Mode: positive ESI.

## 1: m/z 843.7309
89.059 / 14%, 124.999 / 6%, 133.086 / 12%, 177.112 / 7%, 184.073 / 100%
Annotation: Lipid SM 44:1;O2 (C49H99N2O6P, [M+H]+); chains and positions are not fixed. Retention 10.2 min. Collision energy 35.
Annotated peaks: 184.073 C5H15NO4P+; 124.999 C2H6O4P+

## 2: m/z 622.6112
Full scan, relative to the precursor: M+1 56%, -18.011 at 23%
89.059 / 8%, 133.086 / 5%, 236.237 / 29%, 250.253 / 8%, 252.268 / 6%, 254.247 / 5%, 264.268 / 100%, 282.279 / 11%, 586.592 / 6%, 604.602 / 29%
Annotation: Head-group and chain ions give ceramide: Cer 18:1;O2/22:0, C40H79NO3, [M+H]+. Double-bond positions are not determined. Retention 10.0 min. Collision energy 35.
Annotated peaks: 604.602 C40H78NO2+ (H2O lost); 586.592 C40H76NO+ (2 H2O lost); 282.279 C18H36NO+; 264.268 C18H34N+; 254.247 C16H32NO+; 252.268 C17H34N+; 250.253 C17H32N+; 236.237 C16H30N+

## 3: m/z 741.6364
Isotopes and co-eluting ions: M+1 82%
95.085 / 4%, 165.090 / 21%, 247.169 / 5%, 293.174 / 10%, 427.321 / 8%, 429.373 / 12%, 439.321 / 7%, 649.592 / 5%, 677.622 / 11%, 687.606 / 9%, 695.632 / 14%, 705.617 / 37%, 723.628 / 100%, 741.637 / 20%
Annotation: Ion formula probably C48H85O5+. Retention 10.0 min. Collision energy 35.
Annotated peaks: 741.637 C48H85O5+ (precursor); 723.628 C48H83O4+ (H2O lost); 705.617 C48H81O3+ (2 H2O lost); 695.632 C47H83O3+ (CH2O2 lost); 687.606 C48H79O2+ (3 H2O lost); 677.622 C47H81O2+ (CH2O2 + H2O lost); 649.592 C45H77O2+ (C3H8O3 lost); 429.373 C29H49O2+; 427.321 C28H43O3+; 293.174 C17H25O4+; 247.169 C16H23O2+; 165.090 C10H13O2+; 95.085 C7H11+

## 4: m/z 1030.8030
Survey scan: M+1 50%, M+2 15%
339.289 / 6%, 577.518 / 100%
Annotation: No confident match or formula. Retention 10.2 min. Collision energy 35.

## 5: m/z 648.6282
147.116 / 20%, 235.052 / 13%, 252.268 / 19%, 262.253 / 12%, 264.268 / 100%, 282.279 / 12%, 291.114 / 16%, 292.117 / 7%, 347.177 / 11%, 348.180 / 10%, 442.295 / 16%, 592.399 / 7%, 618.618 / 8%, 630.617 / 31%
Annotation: Ion C42H82NO3+, likely [M+H]+ of C42H81NO3; structure open. Likely class: Sphingolipids. Retention 10.2 min. Collision energy 35.
Annotated peaks: 630.617 C42H80NO2+ (H2O lost); 618.618 C41H80NO2+ (CH2O lost); 282.279 C18H36NO+; 264.268 C18H34N+; 262.253 C18H32N+; 252.268 C17H34N+; 147.116 C11H15+

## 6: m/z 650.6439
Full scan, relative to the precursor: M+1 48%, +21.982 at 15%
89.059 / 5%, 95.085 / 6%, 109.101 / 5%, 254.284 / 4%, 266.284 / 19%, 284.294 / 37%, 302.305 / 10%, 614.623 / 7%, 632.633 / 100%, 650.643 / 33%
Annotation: Composition C42H84NO3+; not identified further. Likely class: Sphingolipids. Retention 10.1 min. Collision energy 35.
Annotated peaks: 650.643 C42H84NO3+ (precursor); 632.633 C42H82NO2+ (H2O lost); 614.623 C42H80NO+ (2 H2O lost); 302.305 C18H40NO2+; 284.294 C18H38NO+; 266.284 C18H36N+; 254.284 C17H36N+; 109.101 C8H13+; 95.085 C7H11+

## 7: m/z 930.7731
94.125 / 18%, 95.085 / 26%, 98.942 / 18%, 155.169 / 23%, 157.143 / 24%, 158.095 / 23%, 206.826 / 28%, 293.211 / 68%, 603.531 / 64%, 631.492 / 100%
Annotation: Composition C57H104NO8+; not identified further. Likely class: Glycerolipids. Retention 10.2 min. Collision energy 35.
Annotated peaks: 631.492 C39H67O6+; 603.531 C39H71O4+; 293.211 C18H29O3+; 158.095 C11H12N+; 95.085 C7H11+

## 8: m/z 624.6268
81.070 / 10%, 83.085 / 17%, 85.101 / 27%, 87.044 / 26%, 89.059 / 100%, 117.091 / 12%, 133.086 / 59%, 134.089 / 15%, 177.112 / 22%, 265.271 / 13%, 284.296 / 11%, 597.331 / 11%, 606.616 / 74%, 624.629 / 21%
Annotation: Ion C40H82NO3+, likely [M+H]+ of C40H81NO3; structure open. Likely class: Sphingolipids. Retention 10.0 min. Collision energy 35.
Annotated peaks: 624.629 C40H82NO3+ (precursor); 606.616 C40H80NO2+ (H2O lost); 117.091 C6H13O2+; 87.044 C4H7O2+; 85.101 C6H13+; 83.085 C6H11+; 81.070 C6H9+

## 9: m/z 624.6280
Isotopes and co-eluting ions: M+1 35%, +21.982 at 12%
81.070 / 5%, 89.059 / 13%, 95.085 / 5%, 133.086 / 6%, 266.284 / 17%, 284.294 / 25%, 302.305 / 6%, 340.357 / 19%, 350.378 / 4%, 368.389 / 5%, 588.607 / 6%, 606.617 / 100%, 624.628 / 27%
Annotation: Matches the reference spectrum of Cer 40:0;O2: C40H81NO3, ion [M+H]+. Compound class: ceramide. Retention 10.2 min. Collision energy 35.
Annotated peaks: 624.628 C40H82NO3+ (precursor); 606.617 C40H80NO2+ (H2O lost); 588.607 C40H78NO+ (2 H2O lost); 340.357 C22H46NO+; 302.305 C18H40NO2+; 284.294 C18H38NO+; 266.284 C18H36N+; 95.085 C7H11+

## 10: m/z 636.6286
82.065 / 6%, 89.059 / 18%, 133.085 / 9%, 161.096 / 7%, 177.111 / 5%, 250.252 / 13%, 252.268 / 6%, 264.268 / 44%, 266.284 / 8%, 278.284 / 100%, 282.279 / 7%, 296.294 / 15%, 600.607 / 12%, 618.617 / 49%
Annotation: Ion C41H82NO3+, likely [M+H]+ of C41H81NO3; structure open. Likely class: Sphingolipids. Retention 10.1 min. Collision energy 35.
Annotated peaks: 618.617 C41H80NO2+ (H2O lost); 600.607 C41H78NO+ (2 H2O lost); 296.294 C19H38NO+; 282.279 C18H36NO+; 278.284 C19H36N+; 266.284 C18H36N+; 264.268 C18H34N+; 252.268 C17H34N+; 250.252 C17H32N+; 161.096 C11H13O+; 82.065 C5H8N+

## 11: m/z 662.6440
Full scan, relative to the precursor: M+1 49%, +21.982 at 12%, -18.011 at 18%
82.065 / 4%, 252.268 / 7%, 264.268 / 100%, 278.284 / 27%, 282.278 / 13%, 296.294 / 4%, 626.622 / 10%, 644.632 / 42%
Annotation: Lipid: Cer 18:1;O2/25:1 (C43H83NO3, [M+H]+). Double-bond positions are not determined. Retention 10.1 min. Collision energy 35.
Annotated peaks: 644.632 C43H82NO2+ (H2O lost); 626.622 C43H80NO+ (2 H2O lost); 296.294 C19H38NO+; 282.278 C18H36NO+; 278.284 C19H36N+; 264.268 C18H34N+; 252.268 C17H34N+; 82.065 C5H8N+

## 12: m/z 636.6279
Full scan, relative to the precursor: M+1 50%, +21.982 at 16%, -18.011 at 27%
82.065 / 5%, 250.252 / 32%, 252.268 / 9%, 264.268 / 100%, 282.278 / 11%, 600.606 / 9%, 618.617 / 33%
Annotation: ceramide; Cer 41:1;O2; C41H81NO3; [M+H]+. Retention 10.2 min. Collision energy 35.
Annotated peaks: 618.617 C41H80NO2+ (H2O lost); 600.606 C41H78NO+ (2 H2O lost); 282.278 C18H36NO+; 264.268 C18H34N+; 252.268 C17H34N+; 250.252 C17H32N+; 82.065 C5H8N+

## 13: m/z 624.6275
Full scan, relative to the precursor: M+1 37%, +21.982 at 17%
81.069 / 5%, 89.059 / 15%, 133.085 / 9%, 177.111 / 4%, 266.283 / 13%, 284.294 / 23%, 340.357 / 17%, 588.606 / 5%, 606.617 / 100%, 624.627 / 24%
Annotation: Cer 40:0;O2, C40H81NO3, [M+H]+ (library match). Compound class: ceramide. Retention 10.1 min. Collision energy 35.
Annotated peaks: 624.627 C40H82NO3+ (precursor); 606.617 C40H80NO2+ (H2O lost); 588.606 C40H78NO+ (2 H2O lost); 340.357 C22H46NO+; 284.294 C18H38NO+; 266.283 C18H36N+

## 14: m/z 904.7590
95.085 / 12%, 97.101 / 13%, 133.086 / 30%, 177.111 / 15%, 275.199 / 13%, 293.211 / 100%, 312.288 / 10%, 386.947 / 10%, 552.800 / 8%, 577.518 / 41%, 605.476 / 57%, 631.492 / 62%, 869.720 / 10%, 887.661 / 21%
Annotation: Ion formula probably C55H102NO8+. Retention 10.0 min. Collision energy 35.
Annotated peaks: 869.720 C55H97O7+ (H2O + NH3 lost); 631.492 C39H67O6+; 605.476 C37H65O6+; 577.518 C37H69O4+; 312.288 C19H38NO2+; 293.211 C18H29O3+; 275.199 C18H27O2+; 97.101 C7H13+; 95.085 C7H11+

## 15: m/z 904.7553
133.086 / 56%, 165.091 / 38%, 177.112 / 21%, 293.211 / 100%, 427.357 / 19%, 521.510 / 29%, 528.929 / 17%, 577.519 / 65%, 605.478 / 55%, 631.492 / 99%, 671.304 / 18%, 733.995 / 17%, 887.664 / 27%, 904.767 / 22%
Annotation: Ion formula probably C55H102NO8+. Retention 10.1 min. Collision energy 35.
Annotated peaks: 904.767 C55H102NO8+ (precursor); 631.492 C39H67O6+; 605.478 C37H65O6+; 577.519 C37H69O4+; 427.357 C29H47O2+; 293.211 C18H29O3+; 165.091 C10H13O2+

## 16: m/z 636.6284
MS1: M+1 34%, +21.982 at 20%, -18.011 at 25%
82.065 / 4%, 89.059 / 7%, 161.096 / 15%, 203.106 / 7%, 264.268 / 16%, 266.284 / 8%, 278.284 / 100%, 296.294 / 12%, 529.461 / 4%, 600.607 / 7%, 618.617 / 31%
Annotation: Ion C41H82NO3+, likely [M+H]+ of C41H81NO3; structure open. Likely class: Sphingolipids. Retention 10.1 min. Collision energy 35.
Annotated peaks: 618.617 C41H80NO2+ (H2O lost); 600.607 C41H78NO+ (2 H2O lost); 296.294 C19H38NO+; 278.284 C19H36N+; 266.284 C18H36N+; 264.268 C18H34N+; 161.096 C11H13O+; 82.065 C5H8N+

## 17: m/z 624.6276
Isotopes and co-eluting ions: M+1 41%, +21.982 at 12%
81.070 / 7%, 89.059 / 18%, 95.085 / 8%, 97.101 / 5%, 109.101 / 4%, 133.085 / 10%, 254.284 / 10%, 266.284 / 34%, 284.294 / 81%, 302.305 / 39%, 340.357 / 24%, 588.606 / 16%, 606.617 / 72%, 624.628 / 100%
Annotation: Cer 40:0;O2, C40H81NO3, [M+H]+ (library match). (ceramide). Retention 10.2 min. Collision energy 35.
Annotated peaks: 624.628 C40H82NO3+ (precursor); 606.617 C40H80NO2+ (H2O lost); 588.606 C40H78NO+ (2 H2O lost); 340.357 C22H46NO+; 302.305 C18H40NO2+; 284.294 C18H38NO+; 266.284 C18H36N+; 254.284 C17H36N+; 109.101 C8H13+; 97.101 C7H13+; 95.085 C7H11+

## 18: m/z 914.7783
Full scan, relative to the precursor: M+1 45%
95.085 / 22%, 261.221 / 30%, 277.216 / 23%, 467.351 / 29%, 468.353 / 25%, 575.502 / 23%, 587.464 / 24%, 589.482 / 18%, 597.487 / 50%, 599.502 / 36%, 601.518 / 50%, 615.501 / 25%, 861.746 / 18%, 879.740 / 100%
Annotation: Ion C57H104NO7+, likely [M+NH4]+ of C57H100O7; structure open. Likely class: Glycerolipids. Retention 10.2 min. Collision energy 35.
Annotated peaks: 879.740 C57H99O6+ (H2O + NH3 lost); 601.518 C39H69O4+; 599.502 C39H67O4+; 597.487 C39H65O4+; 589.482 C37H65O5+; 587.464 C37H63O5+; 575.502 C37H67O4+; 467.351 C31H47O3+; 277.216 C18H29O2+; 261.221 C18H29O+; 95.085 C7H11+

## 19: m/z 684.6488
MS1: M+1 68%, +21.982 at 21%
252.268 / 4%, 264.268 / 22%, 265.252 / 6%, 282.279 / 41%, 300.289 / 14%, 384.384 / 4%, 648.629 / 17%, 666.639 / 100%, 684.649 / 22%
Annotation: Ion C42H86NO5+, likely [M+H]+ of C42H85NO5; structure open. Retention 10.0 min. Collision energy 35.
Annotated peaks: 684.649 C42H86NO5+ (precursor); 666.639 C42H84NO4+ (H2O lost); 648.629 C42H82NO3+ (2 H2O lost); 384.384 C24H50NO2+; 300.289 C18H38NO2+; 282.279 C18H36NO+; 265.252 C18H33O+; 264.268 C18H34N+; 252.268 C17H34N+

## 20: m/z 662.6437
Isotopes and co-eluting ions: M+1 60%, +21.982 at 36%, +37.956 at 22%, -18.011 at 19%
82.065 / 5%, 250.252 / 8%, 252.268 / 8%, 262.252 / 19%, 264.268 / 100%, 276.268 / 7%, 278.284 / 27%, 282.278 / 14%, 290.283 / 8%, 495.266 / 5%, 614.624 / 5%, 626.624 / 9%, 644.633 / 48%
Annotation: ceramide; Cer 18:1;O2/25:1; C43H83NO3; [M+H]+. Retention 10.2 min. Collision energy 35.
Annotated peaks: 644.633 C43H82NO2+ (H2O lost); 626.624 C43H80NO+ (2 H2O lost); 614.624 C42H80NO+ (CH4O2 lost); 290.283 C20H36N+; 282.278 C18H36NO+; 278.284 C19H36N+; 276.268 C19H34N+; 264.268 C18H34N+; 262.252 C18H32N+; 252.268 C17H34N+; 250.252 C17H32N+; 82.065 C5H8N+

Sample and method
Organism: Homo sapiens
Instrument: Obitrap ID-X Tribrid
Time: 219 days post-mortem
Method: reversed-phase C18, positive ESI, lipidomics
Material: tibial bone
Decomposition stage: Skeletonised
Clinical group: deceased body donor
Title: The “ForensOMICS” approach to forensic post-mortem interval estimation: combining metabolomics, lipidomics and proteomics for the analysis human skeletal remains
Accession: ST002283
